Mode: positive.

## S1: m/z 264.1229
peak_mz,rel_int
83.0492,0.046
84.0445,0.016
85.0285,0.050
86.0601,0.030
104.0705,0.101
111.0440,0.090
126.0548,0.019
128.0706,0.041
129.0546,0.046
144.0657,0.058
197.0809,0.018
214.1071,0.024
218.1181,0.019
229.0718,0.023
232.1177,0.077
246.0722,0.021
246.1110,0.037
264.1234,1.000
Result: Ion formula C14H18NO4+; adduct and structure open. (p = 1.00). Elutes at 1.1 min.
Peak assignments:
  83.0492 C5H7O+
  84.0445 C4H6NO+
  85.0285 C4H5O2+
  86.0601 C4H8NO+
  104.0705 C4H10NO2+
  111.0440 C6H7O2+
  126.0548 C6H8NO2+
  128.0706 C6H10NO2+
  129.0546 C6H9O3+
  144.0657 C6H10NO3+
  197.0809 C10H13O4+ loss of C4H5N
  214.1071 C10H16NO4+ loss of C4H2
  218.1181 C13H16NO2+ loss of CH2O2
  264.1234 precursor

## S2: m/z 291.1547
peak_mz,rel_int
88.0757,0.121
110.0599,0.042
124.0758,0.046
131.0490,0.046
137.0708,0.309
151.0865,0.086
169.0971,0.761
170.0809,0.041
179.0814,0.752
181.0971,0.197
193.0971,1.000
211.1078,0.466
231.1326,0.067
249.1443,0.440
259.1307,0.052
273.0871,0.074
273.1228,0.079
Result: Likely formula C12H22N2O6 ([M+H]+, ion C12H23N2O6+). (p = 0.96). Elutes at 1.1 min.
Peak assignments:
  88.0757 C4H10NO+
  110.0599 C6H8NO+
  124.0758 C7H10NO+
  131.0490 C9H7O+
  137.0708 C7H9N2O+
  151.0865 C8H11N2O+
  169.0971 C8H13N2O2+
  170.0809 C8H12NO3+
  179.0814 C9H11N2O2+
  181.0971 C9H13N2O2+
  193.0971 C10H13N2O2+ loss of C2H10O4
  211.1078 C10H15N2O3+ loss of C2H8O3
  249.1443 C10H21N2O5+ loss of C2H2O

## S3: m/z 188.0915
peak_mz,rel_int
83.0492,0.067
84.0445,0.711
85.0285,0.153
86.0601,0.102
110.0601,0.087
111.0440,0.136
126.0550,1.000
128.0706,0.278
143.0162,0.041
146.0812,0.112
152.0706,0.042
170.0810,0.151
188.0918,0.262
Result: Ion formula C8H14NO4+; adduct and structure open. (p = 1.00). Elutes at 1.2 min.
Peak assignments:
  83.0492 C5H7O+
  84.0445 C4H6NO+
  85.0285 C4H5O2+
  86.0601 C4H8NO+
  110.0601 C6H8NO+ loss of C2H6O3
  111.0440 C6H7O2+ loss of C2H7NO2
  126.0550 C6H8NO2+ loss of C2H6O2
  128.0706 C6H10NO2+ loss of C2H4O2
  146.0812 C6H12NO3+ loss of C2H2O
  152.0706 C8H10NO2+ loss of 2 H2O
  170.0810 C8H12NO3+ loss of H2O
  188.0918 precursor
Structure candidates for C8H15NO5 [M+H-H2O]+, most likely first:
  2-(Acetylamino)-2,6-Dideoxy-Alpha-Galactopyranose, CC(=O)NC1C(O)OC(C)C(O)C1O 34%
  3-acetamido-3,6-dideoxy-glucose, CC(=O)NC1C(O)C(C)OC(O)C1O 4%
  not listed 62%

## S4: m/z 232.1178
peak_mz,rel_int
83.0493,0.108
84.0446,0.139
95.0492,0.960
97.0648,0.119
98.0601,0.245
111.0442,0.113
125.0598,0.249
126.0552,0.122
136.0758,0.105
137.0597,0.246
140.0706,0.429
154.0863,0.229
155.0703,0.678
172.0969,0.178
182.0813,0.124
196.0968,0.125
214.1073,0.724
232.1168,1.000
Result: Ion formula C10H18NO5+; adduct and structure open. (p = 1.00). Elutes at 0.9 min.
Peak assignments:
  83.0493 C5H7O+
  84.0446 C4H6NO+
  95.0492 C6H7O+
  97.0648 C6H9O+
  98.0601 C5H8NO+
  111.0442 C6H7O2+
  125.0598 C7H9O2+
  126.0552 C6H8NO2+
  136.0758 C8H10NO+ loss of C2H8O4
  137.0597 C8H9O2+ loss of C2H9NO3
  140.0706 C7H10NO2+ loss of C3H8O3
  154.0863 C8H12NO2+ loss of C2H6O3
  155.0703 C8H11O3+ loss of C2H7NO2
  172.0969 C8H14NO3+ loss of C2H4O2
  182.0813 C9H12NO3+ loss of CH6O2
  196.0968 C10H14NO3+ loss of 2 H2O
  214.1073 C10H16NO4+ loss of H2O
  232.1168 precursor

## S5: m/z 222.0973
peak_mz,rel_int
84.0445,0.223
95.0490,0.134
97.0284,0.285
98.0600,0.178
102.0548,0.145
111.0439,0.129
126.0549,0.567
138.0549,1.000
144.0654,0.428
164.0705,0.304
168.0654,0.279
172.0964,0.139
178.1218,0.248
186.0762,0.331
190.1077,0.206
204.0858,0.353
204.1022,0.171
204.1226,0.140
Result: Likely formula C8H15NO6 ([M+H]+, ion C8H16NO6+). (p = 0.98). Elutes at 0.7 min.
Peak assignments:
  84.0445 C4H6NO+
  95.0490 C6H7O+
  97.0284 C5H5O2+
  98.0600 C5H8NO+
  102.0548 C4H8NO2+
  111.0439 C6H7O2+
  126.0549 C6H8NO2+ loss of C2H8O4
  138.0549 C7H8NO2+ loss of CH8O4
  144.0654 C6H10NO3+ loss of C2H6O3
  168.0654 C8H10NO3+ loss of 3 H2O
  186.0762 C8H12NO4+ loss of 2 H2O
  204.0858 C8H14NO5+ loss of H2O

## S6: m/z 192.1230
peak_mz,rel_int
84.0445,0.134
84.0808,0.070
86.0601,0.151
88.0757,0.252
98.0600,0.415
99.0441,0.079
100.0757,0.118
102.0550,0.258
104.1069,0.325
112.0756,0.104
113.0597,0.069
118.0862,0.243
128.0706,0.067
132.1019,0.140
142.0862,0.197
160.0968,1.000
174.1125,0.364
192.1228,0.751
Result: Likely formula C8H17NO4 ([M+H]+, ion C8H18NO4+). (p = 0.91). Elutes at 0.6 min.
Peak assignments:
  84.0445 C4H6NO+
  84.0808 C5H10N+
  86.0601 C4H8NO+
  88.0757 C4H10NO+
  98.0600 C5H8NO+ loss of C3H10O3
  99.0441 C5H7O2+ loss of C3H11NO2
  100.0757 C5H10NO+ loss of C3H8O3
  102.0550 C4H8NO2+ loss of C4H10O2
  104.1069 C5H14NO+ loss of C3H4O3
  112.0756 C6H10NO+ loss of C2H8O3
  113.0597 C6H9O2+ loss of C2H9NO2
  118.0862 C5H12NO2+ loss of C3H6O2
  128.0706 C6H10NO2+ loss of C2H8O2
  132.1019 C6H14NO2+ loss of C2H4O2
  142.0862 C7H12NO2+ loss of CH6O2
  160.0968 C7H14NO3+ loss of CH4O
  174.1125 C8H16NO3+ loss of H2O
  192.1228 precursor

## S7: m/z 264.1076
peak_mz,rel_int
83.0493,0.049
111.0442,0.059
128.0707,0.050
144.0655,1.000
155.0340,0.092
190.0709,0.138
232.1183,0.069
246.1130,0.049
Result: Likely formula C10H17NO7 ([M+H]+, ion C10H18NO7+). (p = 0.74). Elutes at 1.2 min.
Peak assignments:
  83.0493 C5H7O+
  111.0442 C6H7O2+
  128.0707 C6H10NO2+
  144.0655 C6H10NO3+
  155.0340 C7H7O4+
  190.0709 C7H12NO5+ loss of C3H6O2
Structure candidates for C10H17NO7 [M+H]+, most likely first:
  CC(O)C(NC(CCCC(=O)O)C(=O)O)C(=O)O 9%
  2-acetamido-5-(2,3-dihydroxypropoxy)-5-oxopentanoic acid, CC(=O)NC(CCC(=O)OCC(O)CO)C(=O)O 8%
  not listed 83%

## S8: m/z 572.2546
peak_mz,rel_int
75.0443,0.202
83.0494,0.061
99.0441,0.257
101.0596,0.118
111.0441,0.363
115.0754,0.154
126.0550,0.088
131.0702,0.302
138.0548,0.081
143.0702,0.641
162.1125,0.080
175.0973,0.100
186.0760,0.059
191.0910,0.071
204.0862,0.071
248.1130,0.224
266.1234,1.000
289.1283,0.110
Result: Tentative composition C23H42NO15+. (p = 0.67). Elutes at 1.0 min.
Peak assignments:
  75.0443 C3H7O2+
  83.0494 C5H7O+
  99.0441 C5H7O2+
  101.0596 C5H9O2+
  111.0441 C6H7O2+
  115.0754 C6H11O2+
  126.0550 C6H8NO2+
  131.0702 C6H11O3+
  138.0548 C7H8NO2+
  143.0702 C7H11O3+
  162.1125 C7H16NO3+
  175.0973 C8H15O4+
  186.0760 C8H12NO4+
  191.0910 C8H15O5+
  204.0862 C8H14NO5+
  248.1130 C10H18NO6+
  266.1234 C10H20NO7+
  289.1283 C13H21O7+

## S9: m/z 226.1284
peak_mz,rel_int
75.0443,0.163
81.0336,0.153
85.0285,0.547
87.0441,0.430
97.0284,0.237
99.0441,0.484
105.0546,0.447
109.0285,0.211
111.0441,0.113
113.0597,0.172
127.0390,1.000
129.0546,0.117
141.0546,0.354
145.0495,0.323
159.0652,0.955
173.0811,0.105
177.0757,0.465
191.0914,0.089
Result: Ion formula C8H20NO6+; adduct and structure open. Likely class: Organooxygen compounds. (p = 1.00). Elutes at 0.9 min.
Peak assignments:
  75.0443 C3H7O2+
  81.0336 C5H5O+
  85.0285 C4H5O2+
  87.0441 C4H7O2+
  97.0284 C5H5O2+
  99.0441 C5H7O2+
  105.0546 C4H9O3+
  109.0285 C6H5O2+
  111.0441 C6H7O2+
  113.0597 C6H9O2+
  127.0390 C6H7O3+ loss of C2H13NO3
  129.0546 C6H9O3+ loss of C2H11NO3
  141.0546 C7H9O3+ loss of CH11NO3
  145.0495 C6H9O4+ loss of C2H11NO2
  159.0652 C7H11O4+ loss of CH9NO2
  173.0811 C8H13O4+ loss of 2 H2O + NH3
  177.0757 C7H13O5+ loss of CH7NO
  191.0914 C8H15O5+ loss of H2O + NH3

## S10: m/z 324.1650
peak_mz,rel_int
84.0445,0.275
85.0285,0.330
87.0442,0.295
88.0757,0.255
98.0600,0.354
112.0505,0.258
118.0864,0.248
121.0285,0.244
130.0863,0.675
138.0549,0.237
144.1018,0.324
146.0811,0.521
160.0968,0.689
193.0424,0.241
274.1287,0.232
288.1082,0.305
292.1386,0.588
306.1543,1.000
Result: Ion formula C13H26NO8+; adduct and structure open. Likely class: Organooxygen compounds. (p = 0.98). Elutes at 0.7 min.
Peak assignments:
  84.0445 C4H6NO+
  85.0285 C4H5O2+
  87.0442 C4H7O2+
  88.0757 C4H10NO+
  98.0600 C5H8NO+
  118.0864 C5H12NO2+
  121.0285 C7H5O2+
  130.0863 C6H12NO2+
  138.0549 C7H8NO2+
  144.1018 C7H14NO2+
  146.0811 C6H12NO3+
  160.0968 C7H14NO3+
  274.1287 C12H20NO6+ loss of CH6O2
  292.1386 C12H22NO7+ loss of CH4O
  306.1543 C13H24NO7+ loss of H2O

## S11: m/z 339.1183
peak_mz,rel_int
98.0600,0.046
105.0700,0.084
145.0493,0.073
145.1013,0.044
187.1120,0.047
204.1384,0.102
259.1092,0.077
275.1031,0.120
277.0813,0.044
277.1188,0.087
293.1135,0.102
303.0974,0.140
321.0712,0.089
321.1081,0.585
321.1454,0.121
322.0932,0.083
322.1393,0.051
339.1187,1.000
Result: Likely formula C15H18N2O7 ([M+H]+, ion C15H19N2O7+). (p = 0.83). Elutes at 1.1 min.
Peak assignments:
  98.0600 C5H8NO+
  105.0700 C8H9+
  145.0493 C6H9O4+
  145.1013 C11H13+
  187.1120 C13H15O+
  204.1384 C13H18NO+
  275.1031 C14H15N2O4+ loss of CH2O2 + H2O
  277.0813 C13H13N2O5+ loss of C2H6O2
  277.1188 C14H17N2O4+ loss of CH2O3
  293.1135 C14H17N2O5+ loss of CH2O2
  303.0974 C15H15N2O5+ loss of 2 H2O
  321.1081 C15H17N2O6+ loss of H2O
  339.1187 precursor

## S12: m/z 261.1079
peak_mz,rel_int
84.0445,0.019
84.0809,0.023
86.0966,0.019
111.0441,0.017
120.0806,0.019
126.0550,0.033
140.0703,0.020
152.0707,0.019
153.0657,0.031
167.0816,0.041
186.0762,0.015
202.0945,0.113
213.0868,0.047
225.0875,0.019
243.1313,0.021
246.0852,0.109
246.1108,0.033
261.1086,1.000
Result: Likely formula C10H16N2O6 ([M+H]+, ion C10H17N2O6+). (p = 0.92). Elutes at 0.6 min.
Peak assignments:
  84.0445 C4H6NO+
  84.0809 C5H10N+
  86.0966 C5H12N+
  111.0441 C6H7O2+
  120.0806 C8H10N+
  126.0550 C6H8NO2+
  140.0703 C7H10NO2+
  152.0707 C8H10NO2+
  153.0657 C7H9N2O2+
  167.0816 C8H11N2O2+ loss of C2H6O4
  186.0762 C8H12NO4+ loss of C2H5NO2
  213.0868 C9H13N2O4+ loss of CH4O2
  225.0875 C10H13N2O4+ loss of 2 H2O
  246.0852 C9H14N2O6+•
  261.1086 precursor
Structure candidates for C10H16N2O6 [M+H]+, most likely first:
  COC1=C(N)CC(O)(CO)CC1=NC(O)C(=O)O (in silico) 7%
  COC1=C(N)CC(O)(CO)C(O)C1=NCC(=O)O (in silico) 5%
  COC1=C(N)C(O)C(O)(CO)CC1=NCC(=O)O (in silico) 4%
  not listed 84%

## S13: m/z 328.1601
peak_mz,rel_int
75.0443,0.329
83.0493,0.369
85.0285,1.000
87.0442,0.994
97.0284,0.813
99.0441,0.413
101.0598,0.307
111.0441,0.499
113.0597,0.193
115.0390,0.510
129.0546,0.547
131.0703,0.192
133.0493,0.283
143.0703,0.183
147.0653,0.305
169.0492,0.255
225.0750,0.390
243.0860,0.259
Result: Likely formula C12H22O9 ([M+NH4]+, ion C12H26NO9+). (p = 0.96). Elutes at 0.9 min.
Peak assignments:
  75.0443 C3H7O2+
  83.0493 C5H7O+
  85.0285 C4H5O2+
  87.0442 C4H7O2+
  97.0284 C5H5O2+
  99.0441 C5H7O2+
  101.0598 C5H9O2+
  111.0441 C6H7O2+
  113.0597 C6H9O2+
  115.0390 C5H7O3+
  129.0546 C6H9O3+
  131.0703 C6H11O3+
  133.0493 C5H9O4+
  143.0703 C7H11O3+
  147.0653 C6H11O4+
  169.0492 C8H9O4+
  225.0750 C11H13O5+
  243.0860 C11H15O6+ loss of CH11NO3

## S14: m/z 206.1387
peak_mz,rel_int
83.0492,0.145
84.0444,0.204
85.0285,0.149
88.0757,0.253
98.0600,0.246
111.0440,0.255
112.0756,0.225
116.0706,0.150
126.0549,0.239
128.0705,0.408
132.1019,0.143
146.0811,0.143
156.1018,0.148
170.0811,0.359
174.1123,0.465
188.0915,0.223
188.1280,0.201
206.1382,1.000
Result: Ion formula C9H20NO4+; adduct and structure open. (p = 1.00). Elutes at 0.7 min.
Peak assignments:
  83.0492 C5H7O+
  84.0444 C4H6NO+
  85.0285 C4H5O2+
  88.0757 C4H10NO+
  98.0600 C5H8NO+
  111.0440 C6H7O2+ loss of C3H13NO2
  112.0756 C6H10NO+ loss of C3H10O3
  116.0706 C5H10NO2+ loss of C4H10O2
  126.0549 C6H8NO2+ loss of C3H12O2
  128.0705 C6H10NO2+ loss of C3H10O2
  132.1019 C6H14NO2+ loss of C3H6O2
  146.0811 C6H12NO3+ loss of C3H8O
  156.1018 C8H14NO2+ loss of CH6O2
  174.1123 C8H16NO3+ loss of CH4O
  188.1280 C9H18NO3+ loss of H2O
  206.1382 precursor

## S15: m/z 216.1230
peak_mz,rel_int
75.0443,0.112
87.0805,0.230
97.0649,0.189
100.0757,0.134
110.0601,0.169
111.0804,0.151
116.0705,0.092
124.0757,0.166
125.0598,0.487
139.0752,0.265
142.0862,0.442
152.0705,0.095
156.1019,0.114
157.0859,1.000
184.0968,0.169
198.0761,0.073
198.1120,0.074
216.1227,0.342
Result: Ion formula C10H18NO4+; adduct and structure open. (p = 1.00). Elutes at 1.2 min.
Peak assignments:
  75.0443 C3H7O2+
  87.0805 C5H11O+
  97.0649 C6H9O+
  100.0757 C5H10NO+
  110.0601 C6H8NO+
  111.0804 C7H11O+
  116.0705 C5H10NO2+
  124.0757 C7H10NO+ loss of C3H8O3
  125.0598 C7H9O2+ loss of C3H9NO2
  139.0752 C8H11O2+ loss of C2H7NO2
  142.0862 C7H12NO2+ loss of C3H6O2
  152.0705 C8H10NO2+ loss of C2H8O2
  156.1019 C8H14NO2+ loss of C2H4O2
  157.0859 C8H13O3+ loss of C2H5NO
  184.0968 C9H14NO3+ loss of CH4O
  198.1120 C10H16NO3+ loss of H2O
  216.1227 precursor

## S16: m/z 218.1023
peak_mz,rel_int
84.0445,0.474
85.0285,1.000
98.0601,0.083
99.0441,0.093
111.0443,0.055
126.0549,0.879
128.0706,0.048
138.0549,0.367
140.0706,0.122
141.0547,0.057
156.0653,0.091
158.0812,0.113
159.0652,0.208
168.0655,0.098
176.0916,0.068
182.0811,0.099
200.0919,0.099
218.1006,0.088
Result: Ion formula C9H16NO5+; adduct and structure open. May be an in-source fragment. (p = 1.00). Elutes at 1.0 min.
Peak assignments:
  84.0445 C4H6NO+
  85.0285 C4H5O2+
  98.0601 C5H8NO+
  99.0441 C5H7O2+
  111.0443 C6H7O2+
  126.0549 C6H8NO2+ loss of C3H8O3
  128.0706 C6H10NO2+ loss of C3H6O3
  138.0549 C7H8NO2+ loss of C2H8O3
  140.0706 C7H10NO2+ loss of C2H6O3
  141.0547 C7H9O3+ loss of C2H7NO2
  156.0653 C7H10NO3+ loss of C2H6O2
  158.0812 C7H12NO3+ loss of C2H4O2
  159.0652 C7H11O4+ loss of C2H5NO
  168.0655 C8H10NO3+ loss of CH6O2
  176.0916 C7H14NO4+ loss of C2H2O
  182.0811 C9H12NO3+ loss of 2 H2O
  200.0919 C9H14NO4+ loss of H2O
  218.1006 precursor

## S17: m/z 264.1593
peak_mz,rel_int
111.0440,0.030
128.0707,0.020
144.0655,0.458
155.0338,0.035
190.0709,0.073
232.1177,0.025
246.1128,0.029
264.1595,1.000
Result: Ion formula C15H22NO3+; adduct and structure open. (p = 0.95). Elutes at 1.2 min.
Peak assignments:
  111.0440 C6H7O2+
  128.0707 C6H10NO2+
  144.0655 C6H10NO3+
  264.1595 precursor

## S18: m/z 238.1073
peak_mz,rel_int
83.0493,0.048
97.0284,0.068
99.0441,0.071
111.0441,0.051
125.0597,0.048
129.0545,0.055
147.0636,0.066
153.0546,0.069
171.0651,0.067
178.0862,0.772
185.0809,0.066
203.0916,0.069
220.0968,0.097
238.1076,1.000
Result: Likely formula C12H15NO4 ([M+H]+, ion C12H16NO4+). (p = 0.88). Elutes at 1.0 min.
Peak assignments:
  83.0493 C5H7O+
  97.0284 C5H5O2+
  99.0441 C5H7O2+
  111.0441 C6H7O2+
  125.0597 C7H9O2+
  129.0545 C6H9O3+
  153.0546 C8H9O3+ loss of C4H7NO
  171.0651 C8H11O4+ loss of C4H5N
  178.0862 C10H12NO2+ loss of C2H4O2
  185.0809 C9H13O4+ loss of C3H3N
  220.0968 C12H14NO3+ loss of H2O
  238.1076 precursor

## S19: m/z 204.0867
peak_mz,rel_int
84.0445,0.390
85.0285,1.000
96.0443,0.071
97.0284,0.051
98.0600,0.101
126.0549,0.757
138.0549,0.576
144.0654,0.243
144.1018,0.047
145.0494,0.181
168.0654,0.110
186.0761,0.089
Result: Ion formula C8H14NO5+; adduct and structure open. Likely class: Organooxygen compounds. (p = 1.00). Elutes at 0.6 min.
Peak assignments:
  84.0445 C4H6NO+
  85.0285 C4H5O2+
  96.0443 C5H6NO+
  97.0284 C5H5O2+
  98.0600 C5H8NO+
  126.0549 C6H8NO2+ loss of C2H6O3
  138.0549 C7H8NO2+ loss of CH6O3
  144.0654 C6H10NO3+ loss of C2H4O2
  145.0494 C6H9O4+ loss of C2H5NO
  168.0654 C8H10NO3+ loss of 2 H2O
  186.0761 C8H12NO4+ loss of H2O

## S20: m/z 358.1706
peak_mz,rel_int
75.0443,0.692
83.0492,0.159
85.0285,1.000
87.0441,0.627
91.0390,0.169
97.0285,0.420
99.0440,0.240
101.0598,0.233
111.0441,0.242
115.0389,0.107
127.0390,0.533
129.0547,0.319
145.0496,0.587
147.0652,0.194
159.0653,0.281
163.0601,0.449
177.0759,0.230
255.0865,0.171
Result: Likely formula C13H24O10 ([M+NH4]+, ion C13H28NO10+). Likely class: Organooxygen compounds. (p = 0.99). Elutes at 0.9 min.
Peak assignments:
  75.0443 C3H7O2+
  83.0492 C5H7O+
  85.0285 C4H5O2+
  87.0441 C4H7O2+
  91.0390 C3H7O3+
  97.0285 C5H5O2+
  99.0440 C5H7O2+
  101.0598 C5H9O2+
  111.0441 C6H7O2+
  115.0389 C5H7O3+
  127.0390 C6H7O3+
  129.0547 C6H9O3+
  145.0496 C6H9O4+
  147.0652 C6H11O4+
  159.0653 C7H11O4+
  163.0601 C6H11O5+
  177.0759 C7H13O5+
  255.0865 C12H15O6+

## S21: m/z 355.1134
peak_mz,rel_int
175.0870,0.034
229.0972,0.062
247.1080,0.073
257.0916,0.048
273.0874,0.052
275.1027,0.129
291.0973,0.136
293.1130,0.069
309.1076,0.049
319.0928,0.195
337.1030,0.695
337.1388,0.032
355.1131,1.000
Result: Likely formula C15H18N2O8 ([M+H]+, ion C15H19N2O8+). (p = 0.88). Elutes at 0.9 min.
Peak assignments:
  175.0870 C10H11N2O+
  229.0972 C13H13N2O2+
  247.1080 C13H15N2O3+
  257.0916 C14H13N2O3+ loss of CH6O5
  273.0874 C14H13N2O4+ loss of CH6O4
  275.1027 C14H15N2O4+ loss of CH4O4
  291.0973 C14H15N2O5+ loss of CH2O2 + H2O
  293.1130 C14H17N2O5+ loss of CH2O3
  309.1076 C14H17N2O6+ loss of CH2O2
  319.0928 C15H15N2O6+ loss of 2 H2O
  337.1030 C15H17N2O7+ loss of H2O
  355.1131 precursor
Structure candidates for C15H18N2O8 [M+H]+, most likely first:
  O=C(O)CCCC(NC=CC1=CC(C(=O)O)=NC(C(=O)O)C1)C(=O)O (in silico) 8%
  Nc1c(CC(=O)O)c(N)c(CC(=O)O)c(CC(=O)O)c1CCC(=O)O 4%
  Nc1c(CCC(=O)O)c(CC(=O)O)c(N)c(CC(=O)O)c1CC(=O)O 3%
  not listed 85%

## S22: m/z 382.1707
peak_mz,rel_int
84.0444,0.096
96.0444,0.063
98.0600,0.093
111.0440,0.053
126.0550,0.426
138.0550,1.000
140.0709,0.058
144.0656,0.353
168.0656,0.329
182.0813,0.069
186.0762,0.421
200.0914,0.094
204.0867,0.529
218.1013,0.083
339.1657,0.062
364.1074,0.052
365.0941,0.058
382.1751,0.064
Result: Likely formula C15H27NO10 ([M+H]+, ion C15H28NO10+). Likely class: Organooxygen compounds. (p = 0.98). Elutes at 1.0 min.
Peak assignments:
  84.0444 C4H6NO+
  96.0444 C5H6NO+
  98.0600 C5H8NO+
  111.0440 C6H7O2+
  126.0550 C6H8NO2+
  138.0550 C7H8NO2+
  140.0709 C7H10NO2+
  144.0656 C6H10NO3+
  168.0656 C8H10NO3+
  182.0813 C9H12NO3+
  186.0762 C8H12NO4+
  200.0914 C9H14NO4+
  204.0867 C8H14NO5+
  218.1013 C9H16NO5+
  339.1657 C14H27O9+ loss of HNCO
  382.1751 precursor

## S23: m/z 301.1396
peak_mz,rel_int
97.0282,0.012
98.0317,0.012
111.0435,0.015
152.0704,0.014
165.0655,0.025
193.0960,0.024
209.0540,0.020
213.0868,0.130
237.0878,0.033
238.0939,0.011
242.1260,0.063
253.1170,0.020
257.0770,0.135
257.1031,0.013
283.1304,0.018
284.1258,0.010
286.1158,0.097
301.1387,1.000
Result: Likely formula C13H20N2O6 ([M+H]+, ion C13H21N2O6+). (p = 0.93). Elutes at 0.7 min.
Peak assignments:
  97.0282 C5H5O2+
  111.0435 C6H7O2+
  152.0704 C8H10NO2+
  165.0655 C8H9N2O2+
  213.0868 C9H13N2O4+ loss of C4H8O2
  237.0878 C11H13N2O4+ loss of C2H8O2
  242.1260 C11H18N2O4+•
  257.0770 C10H13N2O6+ loss of C3H8
  286.1158 C12H18N2O6+•
  301.1387 precursor

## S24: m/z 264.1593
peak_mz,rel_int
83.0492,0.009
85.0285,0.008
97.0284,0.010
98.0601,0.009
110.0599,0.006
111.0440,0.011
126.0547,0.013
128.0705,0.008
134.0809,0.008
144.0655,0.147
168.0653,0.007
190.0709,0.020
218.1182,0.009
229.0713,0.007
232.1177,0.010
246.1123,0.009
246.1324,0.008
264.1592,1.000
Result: Tentative composition C15H22NO3+. (p = 0.76). Elutes at 0.7 min.
Peak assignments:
  83.0492 C5H7O+
  85.0285 C4H5O2+
  97.0284 C5H5O2+
  98.0601 C5H8NO+
  110.0599 C6H8NO+
  111.0440 C6H7O2+
  126.0547 C6H8NO2+
  128.0705 C6H10NO2+
  134.0809 C5H12NO3+
  144.0655 C6H10NO3+
  168.0653 C8H10NO3+ loss of C7H12
  218.1182 C13H16NO2+ loss of C2H6O
  264.1592 precursor

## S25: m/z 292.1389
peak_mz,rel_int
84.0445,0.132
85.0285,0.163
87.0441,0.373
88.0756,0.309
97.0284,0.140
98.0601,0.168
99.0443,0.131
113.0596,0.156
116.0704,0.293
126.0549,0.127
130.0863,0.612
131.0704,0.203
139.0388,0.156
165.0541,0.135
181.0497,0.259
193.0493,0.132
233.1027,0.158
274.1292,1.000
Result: Ion formula C12H22NO7+; adduct and structure open. (p = 0.99). Elutes at 0.9 min.
Peak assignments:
  84.0445 C4H6NO+
  85.0285 C4H5O2+
  87.0441 C4H7O2+
  88.0756 C4H10NO+
  97.0284 C5H5O2+
  98.0601 C5H8NO+
  99.0443 C5H7O2+
  113.0596 C6H9O2+
  116.0704 C5H10NO2+
  126.0549 C6H8NO2+
  130.0863 C6H12NO2+
  131.0704 C6H11O3+
  139.0388 C7H7O3+
  165.0541 C9H9O3+
  181.0497 C9H9O4+
  193.0493 C10H9O4+ loss of C2H13NO3
  233.1027 C10H17O6+ loss of C2H5NO
  274.1292 C12H20NO6+ loss of H2O

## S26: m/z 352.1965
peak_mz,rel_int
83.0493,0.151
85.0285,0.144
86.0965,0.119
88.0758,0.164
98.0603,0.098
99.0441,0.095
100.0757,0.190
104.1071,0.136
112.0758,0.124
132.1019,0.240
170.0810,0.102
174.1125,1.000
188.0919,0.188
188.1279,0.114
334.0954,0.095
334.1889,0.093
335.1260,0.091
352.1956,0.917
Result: Ion formula C15H30NO8+; adduct and structure open. Likely class: Organooxygen compounds. (p = 1.00). Elutes at 0.9 min.
Peak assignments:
  83.0493 C5H7O+
  85.0285 C4H5O2+
  86.0965 C5H12N+
  88.0758 C4H10NO+
  98.0603 C5H8NO+
  99.0441 C5H7O2+
  100.0757 C5H10NO+
  104.1071 C5H14NO+
  112.0758 C6H10NO+
  132.1019 C6H14NO2+
  170.0810 C8H12NO3+
  174.1125 C8H16NO3+
  188.0919 C8H14NO4+
  188.1279 C9H18NO3+
  352.1956 precursor

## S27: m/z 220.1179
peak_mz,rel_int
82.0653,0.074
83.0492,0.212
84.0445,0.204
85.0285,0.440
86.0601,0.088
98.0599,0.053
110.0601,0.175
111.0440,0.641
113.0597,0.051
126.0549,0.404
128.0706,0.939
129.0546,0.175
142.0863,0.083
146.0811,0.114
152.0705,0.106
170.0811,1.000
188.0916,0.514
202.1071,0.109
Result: Likely formula C9H17NO5 ([M+H]+, ion C9H18NO5+). Likely class: Organooxygen compounds. (p = 0.99). Elutes at 1.0 min.
Peak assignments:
  82.0653 C5H8N+
  83.0492 C5H7O+
  84.0445 C4H6NO+
  85.0285 C4H5O2+
  86.0601 C4H8NO+
  98.0599 C5H8NO+
  110.0601 C6H8NO+
  111.0440 C6H7O2+
  113.0597 C6H9O2+
  126.0549 C6H8NO2+ loss of C3H10O3
  128.0706 C6H10NO2+ loss of C3H8O3
  129.0546 C6H9O3+ loss of C3H9NO2
  142.0863 C7H12NO2+ loss of C2H6O3
  146.0811 C6H12NO3+ loss of C3H6O2
  152.0705 C8H10NO2+ loss of CH8O3
  170.0811 C8H12NO3+ loss of CH6O2
  188.0916 C8H14NO4+ loss of CH4O
  202.1071 C9H16NO4+ loss of H2O

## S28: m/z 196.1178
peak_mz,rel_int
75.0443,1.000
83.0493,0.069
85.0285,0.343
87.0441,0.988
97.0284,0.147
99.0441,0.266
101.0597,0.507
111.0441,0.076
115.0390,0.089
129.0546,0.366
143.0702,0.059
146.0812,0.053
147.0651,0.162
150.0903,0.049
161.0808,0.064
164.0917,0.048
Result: Ion formula C7H18NO5+; adduct and structure open. Likely class: Organooxygen compounds. (p = 1.00). Elutes at 0.9 min.
Peak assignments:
  75.0443 C3H7O2+
  83.0493 C5H7O+
  85.0285 C4H5O2+
  87.0441 C4H7O2+
  97.0284 C5H5O2+ loss of C2H13NO3
  99.0441 C5H7O2+ loss of C2H11NO3
  101.0597 C5H9O2+ loss of C2H9NO3
  111.0441 C6H7O2+ loss of CH11NO3
  115.0390 C5H7O3+ loss of C2H11NO2
  129.0546 C6H9O3+ loss of CH9NO2
  143.0702 C7H11O3+ loss of 2 H2O + NH3
  147.0651 C6H11O4+ loss of CH7NO
  161.0808 C7H13O4+ loss of H2O + NH3
  164.0917 C6H14NO4+ loss of CH4O

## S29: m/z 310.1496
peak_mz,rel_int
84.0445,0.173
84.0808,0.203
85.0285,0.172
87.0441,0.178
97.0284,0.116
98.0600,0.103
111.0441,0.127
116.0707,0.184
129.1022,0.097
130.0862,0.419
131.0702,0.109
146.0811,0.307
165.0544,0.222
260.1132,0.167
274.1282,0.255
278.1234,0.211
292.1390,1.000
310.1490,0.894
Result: Ion formula C12H24NO8+; adduct and structure open. (p = 1.00). Elutes at 0.8 min.
Peak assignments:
  84.0445 C4H6NO+
  84.0808 C5H10N+
  85.0285 C4H5O2+
  87.0441 C4H7O2+
  97.0284 C5H5O2+
  98.0600 C5H8NO+
  111.0441 C6H7O2+
  116.0707 C5H10NO2+
  130.0862 C6H12NO2+
  131.0702 C6H11O3+
  146.0811 C6H12NO3+
  165.0544 C9H9O3+
  260.1132 C11H18NO6+ loss of CH6O2
  274.1282 C12H20NO6+ loss of 2 H2O
  278.1234 C11H20NO7+ loss of CH4O
  292.1390 C12H22NO7+ loss of H2O
  310.1490 precursor

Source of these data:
Source given for the study: environmental samples
MS platform: Q Exactive
Material: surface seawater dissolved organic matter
Extract: solid phase extraction (PPL)
Setting: pier surface seawater
Data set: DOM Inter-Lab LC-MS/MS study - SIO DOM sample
